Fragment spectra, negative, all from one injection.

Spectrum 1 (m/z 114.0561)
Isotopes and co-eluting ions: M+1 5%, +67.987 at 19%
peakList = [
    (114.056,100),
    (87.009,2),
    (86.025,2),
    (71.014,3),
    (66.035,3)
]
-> Likely formula C5H9NO2 ([M-H]-, ion C5H8NO2-). Eluted at 5.1 min. Energy setting: 40.
Chance of each structure for C5H9NO2 [M-H]-: 0.44 Proline, O=C(O)C1CCCN1; 0.11 4-methylazetidine-2-carboxylic acid, CC1CC(C(=O)O)N1; 0.08 3-aminocyclobutane-1-carboxylic acid, NC1CC(C(=O)O)C1; 0.05 1-methylazetidine-2-carboxylic acid, CN1CCC1C(=O)O; 0.03 2-(ethenylamino)propanoic acid, C=CNC(C)C(=O)O; 0.29 none of these
Assigned peaks: 114.056 C5H8NO2- precursor; 86.025 C3H4NO2- loss of C2H4; 71.014 C3H3O2- loss of C2H5N; 66.035 C4H4N- loss of CH4O2

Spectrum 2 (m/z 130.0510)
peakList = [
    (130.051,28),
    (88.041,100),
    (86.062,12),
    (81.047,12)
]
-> The ion is C5H8NO3-. Eluted at 0.8 min. Energy setting: 40.
Assigned peaks: 130.051 C5H8NO3- precursor; 88.041 C3H6NO2- loss of C2H2O; 86.062 C4H8NO- loss of CO2

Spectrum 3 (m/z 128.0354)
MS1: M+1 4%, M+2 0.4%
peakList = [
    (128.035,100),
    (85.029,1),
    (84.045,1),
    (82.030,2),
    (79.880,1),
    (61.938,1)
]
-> The ion is C5H6NO3-. Eluted at 2.0 min. Energy setting: 40.
Assigned peaks: 128.035 C5H6NO3- precursor; 85.029 C4H5O2- loss of HNCO; 84.045 C4H6NO- loss of CO2; 82.030 C4H4NO- loss of CH2O2

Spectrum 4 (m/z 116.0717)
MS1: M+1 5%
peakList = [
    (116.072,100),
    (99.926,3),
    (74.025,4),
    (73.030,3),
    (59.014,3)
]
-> The ion is C5H10NO2-. Eluted at 2.0 min. Energy setting: 40.
Assigned peaks: 116.072 C5H10NO2- precursor; 74.025 C2H4NO2- loss of C3H6; 73.030 C3H5O2- loss of C2H5N; 59.014 C2H3O2- loss of C3H7N

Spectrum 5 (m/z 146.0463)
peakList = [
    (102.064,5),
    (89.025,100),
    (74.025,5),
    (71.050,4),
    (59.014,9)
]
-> Likely formula C5H9NO4 ([M-H]-, ion C5H8NO4-). Eluted at 7.3 min. Energy setting: 40.
Assigned peaks: 89.025 C3H5O3- loss of C2H3NO; 74.025 C2H4NO2- loss of C3H4O2; 71.050 C4H7O- loss of CHNO3; 59.014 C2H3O2- loss of C3H5NO2

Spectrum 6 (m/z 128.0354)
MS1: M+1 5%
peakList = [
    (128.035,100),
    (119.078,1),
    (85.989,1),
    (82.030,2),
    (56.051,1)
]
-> The ion is C5H6NO3-. Eluted at 3.1 min. Energy setting: 40.
Assigned peaks: 128.035 C5H6NO3- precursor; 85.989 C2NO3- loss of C3H6; 82.030 C4H4NO- loss of CH2O2; 56.051 C3H6N- loss of C2O3

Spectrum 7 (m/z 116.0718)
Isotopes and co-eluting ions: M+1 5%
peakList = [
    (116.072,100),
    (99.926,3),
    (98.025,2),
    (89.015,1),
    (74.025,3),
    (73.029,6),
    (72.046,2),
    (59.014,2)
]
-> The ion is C5H10NO2-. Class: Carboxylic acids and derivatives. Eluted at 1.5 min. Energy setting: 40.
Assigned peaks: 116.072 C5H10NO2- precursor; 74.025 C2H4NO2- loss of C3H6; 73.029 C3H5O2- loss of C2H5N; 72.046 C3H6NO- loss of C2H4O; 59.014 C2H3O2- loss of C3H7N

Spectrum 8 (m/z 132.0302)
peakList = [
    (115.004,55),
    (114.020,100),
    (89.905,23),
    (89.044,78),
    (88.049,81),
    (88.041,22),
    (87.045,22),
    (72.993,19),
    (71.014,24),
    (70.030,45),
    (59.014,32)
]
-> Likely formula C4H7NO4 ([M-H]-, ion C4H6NO4-). Eluted at 8.1 min. Energy setting: 40.
Chance of each structure for C4H7NO4 [M-H]-: 0.26 Aspartic acid, NC(CC(=O)O)C(=O)O; 0.12 4-amino-2-hydroxy-4-oxobutanoic acid, NC(=O)CC(O)C(=O)O; 0.62 none of these
Assigned peaks: 115.004 C4H3O4- loss of NH3; 114.020 C4H4NO3- loss of H2O; 88.041 C3H6NO2- loss of CO2; 72.993 C2HO3- loss of C2H5NO; 71.014 C3H3O2- loss of CH3NO2; 70.030 C3H4NO- loss of CH2O3; 59.014 C2H3O2- loss of C2H3NO2

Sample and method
Species: Mus musculus
Mass spectrometer: Thermo Q Exactive Orbitrap
Genotype: myeloid Arg1 knockout (LysM-Cre; Arg1fl/fl)
Material: tumor interstitial fluid (pancreatic ductal adenocarcinoma)
This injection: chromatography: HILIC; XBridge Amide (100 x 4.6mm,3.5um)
Project: HPLC-MS-MS analysis amino acid levels in PDAC IF samples upon arginase inhibition
